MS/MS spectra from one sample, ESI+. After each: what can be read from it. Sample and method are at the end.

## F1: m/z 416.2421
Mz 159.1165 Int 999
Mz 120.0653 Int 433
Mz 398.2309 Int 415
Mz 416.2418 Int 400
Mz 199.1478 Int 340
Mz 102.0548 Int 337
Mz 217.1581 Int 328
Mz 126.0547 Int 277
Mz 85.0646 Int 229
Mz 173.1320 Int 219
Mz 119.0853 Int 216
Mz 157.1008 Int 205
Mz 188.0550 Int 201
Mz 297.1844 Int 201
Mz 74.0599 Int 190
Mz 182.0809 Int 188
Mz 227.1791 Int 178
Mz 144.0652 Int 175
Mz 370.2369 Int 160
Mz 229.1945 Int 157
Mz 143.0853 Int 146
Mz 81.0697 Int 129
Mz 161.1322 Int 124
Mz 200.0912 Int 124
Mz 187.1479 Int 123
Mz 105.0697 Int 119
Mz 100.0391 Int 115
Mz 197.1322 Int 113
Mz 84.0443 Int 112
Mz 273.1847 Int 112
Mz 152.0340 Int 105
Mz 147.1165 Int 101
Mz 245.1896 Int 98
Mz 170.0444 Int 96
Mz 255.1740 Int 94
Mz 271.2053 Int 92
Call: Ion C24H34NO5+, likely [M+H]+ of C24H33NO5; structure open. Retention 6.3 min.
Peaks:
74.0599 C3H8NO+
81.0697 C6H9+
84.0443 C4H6NO+
85.0646 C5H9O+
100.0391 C4H6NO2+
102.0548 C4H8NO2+
105.0697 C8H9+
119.0853 C9H11+
120.0653 C4H10NO3+
126.0547 C6H8NO2+
143.0853 C11H11+
144.0652 C6H10NO3+
147.1165 C11H15+
152.0340 C7H6NO3+
157.1008 C12H13+
159.1165 C12H15+
161.1322 C12H17+
170.0444 C7H8NO4+
173.1320 C13H17+
182.0809 C9H12NO3+
187.1479 C14H19+
188.0550 C7H10NO5+
197.1322 C15H17+
199.1478 C15H19+
200.0912 C9H14NO4+
217.1581 C15H21O+ (C9H13NO4 lost)
227.1791 C17H23+ (C7H11NO5 lost)
229.1945 C17H25+ (C7H9NO5 lost)
245.1896 C17H25O+ (C7H9NO4 lost)
255.1740 C18H23O+ (C6H11NO4 lost)
271.2053 C19H27O+ (C5H7NO4 lost)
273.1847 C18H25O2+ (C6H9NO3 lost)
297.1844 C20H25O2+ (C4H9NO3 lost)
370.2369 C23H32NO3+ (CH2O2 lost)
398.2309 C24H32NO4+ (H2O lost)
416.2418 C24H34NO5+ (precursor)

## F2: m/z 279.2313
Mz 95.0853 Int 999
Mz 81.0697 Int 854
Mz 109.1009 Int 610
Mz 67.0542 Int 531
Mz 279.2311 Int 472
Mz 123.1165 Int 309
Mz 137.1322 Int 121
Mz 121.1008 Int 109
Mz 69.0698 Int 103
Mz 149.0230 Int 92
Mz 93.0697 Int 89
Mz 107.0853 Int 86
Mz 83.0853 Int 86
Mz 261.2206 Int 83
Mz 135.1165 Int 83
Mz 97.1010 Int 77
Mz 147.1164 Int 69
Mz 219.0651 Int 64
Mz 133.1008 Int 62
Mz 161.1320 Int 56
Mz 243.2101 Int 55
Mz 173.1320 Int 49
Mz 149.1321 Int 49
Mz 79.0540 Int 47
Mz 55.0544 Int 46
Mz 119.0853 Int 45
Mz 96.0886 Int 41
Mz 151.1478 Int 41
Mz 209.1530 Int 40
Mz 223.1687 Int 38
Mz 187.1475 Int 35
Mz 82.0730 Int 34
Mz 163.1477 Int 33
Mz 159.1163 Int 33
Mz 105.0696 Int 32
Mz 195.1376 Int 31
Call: The ion is C18H31O2+. Possibly formed in the source. Retention 6.3 min.
Peaks:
55.0544 C4H7+
67.0542 C5H7+
69.0698 C5H9+
79.0540 C6H7+
81.0697 C6H9+ (C12H22O2 lost)
83.0853 C6H11+ (C12H20O2 lost)
93.0697 C7H9+ (C11H22O2 lost)
95.0853 C7H11+ (C11H20O2 lost)
97.1010 C7H13+ (C11H18O2 lost)
107.0853 C8H11+ (C10H20O2 lost)
109.1009 C8H13+ (C10H18O2 lost)
119.0853 C9H11+ (C9H20O2 lost)
123.1165 C9H15+ (C9H16O2 lost)
133.1008 C10H13+ (C8H18O2 lost)
135.1165 C10H15+ (C8H16O2 lost)
137.1322 C10H17+ (C8H14O2 lost)
147.1164 C11H15+ (C7H16O2 lost)
149.1321 C11H17+ (C7H14O2 lost)
151.1478 C11H19+ (C7H12O2 lost)
161.1320 C12H17+ (C6H14O2 lost)
243.2101 C18H27+ (2 H2O lost)
261.2206 C18H29O+ (H2O lost)
279.2311 C18H31O2+ (precursor)

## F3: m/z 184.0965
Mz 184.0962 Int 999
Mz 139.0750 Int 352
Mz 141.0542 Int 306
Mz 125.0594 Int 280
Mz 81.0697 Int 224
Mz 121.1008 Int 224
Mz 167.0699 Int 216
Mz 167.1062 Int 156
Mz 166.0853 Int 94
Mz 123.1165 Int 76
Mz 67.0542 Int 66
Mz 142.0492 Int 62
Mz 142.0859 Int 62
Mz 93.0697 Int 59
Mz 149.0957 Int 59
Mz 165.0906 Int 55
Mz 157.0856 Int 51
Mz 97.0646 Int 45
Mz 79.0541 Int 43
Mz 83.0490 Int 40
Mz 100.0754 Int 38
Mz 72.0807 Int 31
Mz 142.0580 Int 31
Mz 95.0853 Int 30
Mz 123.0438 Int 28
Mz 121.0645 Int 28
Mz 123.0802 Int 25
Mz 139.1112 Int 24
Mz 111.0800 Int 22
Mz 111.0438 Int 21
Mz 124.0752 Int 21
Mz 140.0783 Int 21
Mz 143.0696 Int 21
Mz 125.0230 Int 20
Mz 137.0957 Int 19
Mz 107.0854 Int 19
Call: Ion C9H14NO3+, likely [M+H]+ of C9H13NO3; structure open. Retention 6.4 min.
Peaks:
67.0542 C5H7+ (C4H7NO3 lost)
72.0807 C4H10N+ (C5H4O3 lost)
79.0541 C6H7+ (C3H7NO3 lost)
81.0697 C6H9+ (C3H5NO3 lost)
83.0490 C5H7O+ (C4H7NO2 lost)
93.0697 C7H9+ (C2H5NO3 lost)
95.0853 C7H11+ (C2H3NO3 lost)
97.0646 C6H9O+ (C3H5NO2 lost)
100.0754 C5H10NO+ (C4H4O2 lost)
107.0854 C8H11+ (CH3NO3 lost)
111.0438 C6H7O2+ (C3H7NO lost)
111.0800 C7H11O+ (C2H3NO2 lost)
121.0645 C8H9O+ (CH5NO2 lost)
123.0438 C7H7O2+ (C2H7NO lost)
123.0802 C8H11O+ (CH3NO2 lost)
124.0752 C7H10NO+ (C2H4O2 lost)
125.0230 C6H5O3+ (C3H9N lost)
125.0594 C7H9O2+ (C2H5NO lost)
139.0750 C8H11O2+ (CH3NO lost)
141.0542 C7H9O3+ (C2H5N lost)
142.0492 C6H8NO3+ (C3H6 lost)
142.0859 C7H12NO2+ (C2H2O lost)
143.0696 C7H11O3+ (C2H3N lost)
157.0856 C8H13O3+ (HCN lost)
166.0853 C9H12NO2+ (H2O lost)
167.0699 C9H11O3+ (NH3 lost)
184.0962 C9H14NO3+ (precursor)
Chance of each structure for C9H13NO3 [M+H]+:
0.20 3-Aipta, CC(=O)C1=C(O)C(C(C)C)NC1=O
0.80 something else

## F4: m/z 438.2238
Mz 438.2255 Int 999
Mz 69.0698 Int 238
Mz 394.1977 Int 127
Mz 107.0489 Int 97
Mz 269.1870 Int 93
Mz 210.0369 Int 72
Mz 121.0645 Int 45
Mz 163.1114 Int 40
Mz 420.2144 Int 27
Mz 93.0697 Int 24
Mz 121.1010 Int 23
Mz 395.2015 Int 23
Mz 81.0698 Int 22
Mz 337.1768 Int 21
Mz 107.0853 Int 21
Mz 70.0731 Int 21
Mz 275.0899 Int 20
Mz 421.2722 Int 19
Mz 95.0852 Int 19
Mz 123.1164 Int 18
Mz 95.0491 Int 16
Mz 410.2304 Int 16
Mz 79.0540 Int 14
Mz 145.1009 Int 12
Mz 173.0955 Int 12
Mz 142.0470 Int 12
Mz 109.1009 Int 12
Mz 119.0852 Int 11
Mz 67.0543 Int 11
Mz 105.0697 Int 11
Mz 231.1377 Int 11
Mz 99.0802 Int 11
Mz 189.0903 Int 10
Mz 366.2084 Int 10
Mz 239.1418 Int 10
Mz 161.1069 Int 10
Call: Ion C24H33NNaO5+, likely [M+Na]+ of C24H33NO5; structure open. Retention 6.3 min.
Peaks:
67.0543 C5H7+
69.0698 C5H9+
79.0540 C6H7+
81.0698 C6H9+
93.0697 C7H9+
95.0491 C6H7O+
95.0852 C7H11+
99.0802 C6H11O+
105.0697 C8H9+
107.0489 C7H7O+
107.0853 C8H11+
109.1009 C8H13+
119.0852 C9H11+
121.0645 C8H9O+
123.1164 C9H15+
142.0470 C4H9NNaO3+
145.1009 C11H13+
163.1114 C11H15O+
173.0955 C12H13O+
189.0903 C12H13O2+
210.0369 C7H9NNaO5+
231.1377 C15H19O2+
239.1418 C17H19O+ (C7H14NNaO4 lost)
269.1870 C17H26NaO+ (C7H7NO4 lost)
275.0899 C15H15O5+ (C9H18NNa lost)
337.1768 C20H26NaO3+ (C4H7NO2 lost)
394.1977 C22H29NNaO4+ (C2H4O lost)
410.2304 C23H33NNaO4+ (CO lost)
420.2144 C24H31NNaO4+ (H2O lost)
438.2255 C24H33NNaO5+ (precursor)

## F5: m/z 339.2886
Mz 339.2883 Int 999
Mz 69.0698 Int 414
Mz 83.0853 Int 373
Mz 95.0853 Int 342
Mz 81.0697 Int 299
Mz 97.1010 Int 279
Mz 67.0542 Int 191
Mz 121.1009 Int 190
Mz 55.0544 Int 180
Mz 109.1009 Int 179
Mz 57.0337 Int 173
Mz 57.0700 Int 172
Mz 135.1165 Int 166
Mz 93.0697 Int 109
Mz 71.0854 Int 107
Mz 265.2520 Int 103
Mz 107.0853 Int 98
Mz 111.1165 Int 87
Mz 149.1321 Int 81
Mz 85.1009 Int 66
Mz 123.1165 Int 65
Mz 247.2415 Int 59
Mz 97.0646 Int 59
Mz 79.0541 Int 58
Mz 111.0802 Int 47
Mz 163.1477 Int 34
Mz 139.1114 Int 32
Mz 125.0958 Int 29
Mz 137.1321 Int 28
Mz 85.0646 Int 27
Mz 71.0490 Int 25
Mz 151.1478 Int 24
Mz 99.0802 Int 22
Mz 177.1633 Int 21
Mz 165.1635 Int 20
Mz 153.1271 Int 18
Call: The ion is C21H39O3+. Retention 6.4 min.
Peaks:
55.0544 C4H7+
57.0337 C3H5O+
57.0700 C4H9+
67.0542 C5H7+
69.0698 C5H9+
71.0490 C4H7O+
71.0854 C5H11+
79.0541 C6H7+
81.0697 C6H9+
83.0853 C6H11+
85.0646 C5H9O+
85.1009 C6H13+
93.0697 C7H9+
95.0853 C7H11+
97.0646 C6H9O+
97.1010 C7H13+
99.0802 C6H11O+
107.0853 C8H11+
109.1009 C8H13+
111.0802 C7H11O+
111.1165 C8H15+
123.1165 C9H15+
125.0958 C8H13O+
135.1165 C10H15+
137.1321 C10H17+
139.1114 C9H15O+
149.1321 C11H17+ (C10H22O3 lost)
151.1478 C11H19+ (C10H20O3 lost)
153.1271 C10H17O+ (C11H22O2 lost)
163.1477 C12H19+ (C9H20O3 lost)
165.1635 C12H21+ (C9H18O3 lost)
177.1633 C13H21+ (C8H18O3 lost)
247.2415 C18H31+ (C3H8O3 lost)
265.2520 C18H33O+ (C3H6O2 lost)
339.2883 C21H39O3+ (precursor)

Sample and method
Organism or sample type: Alternaria
Instrument: Q Exactive
Time: 3 weeks
Material: fungal culture extract
Extract: ethyl acetate
Method: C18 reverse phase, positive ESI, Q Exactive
Project: Chemical and Genetic Fungal Diversity
Tags: LCMS, ALTERNARIA
Accession: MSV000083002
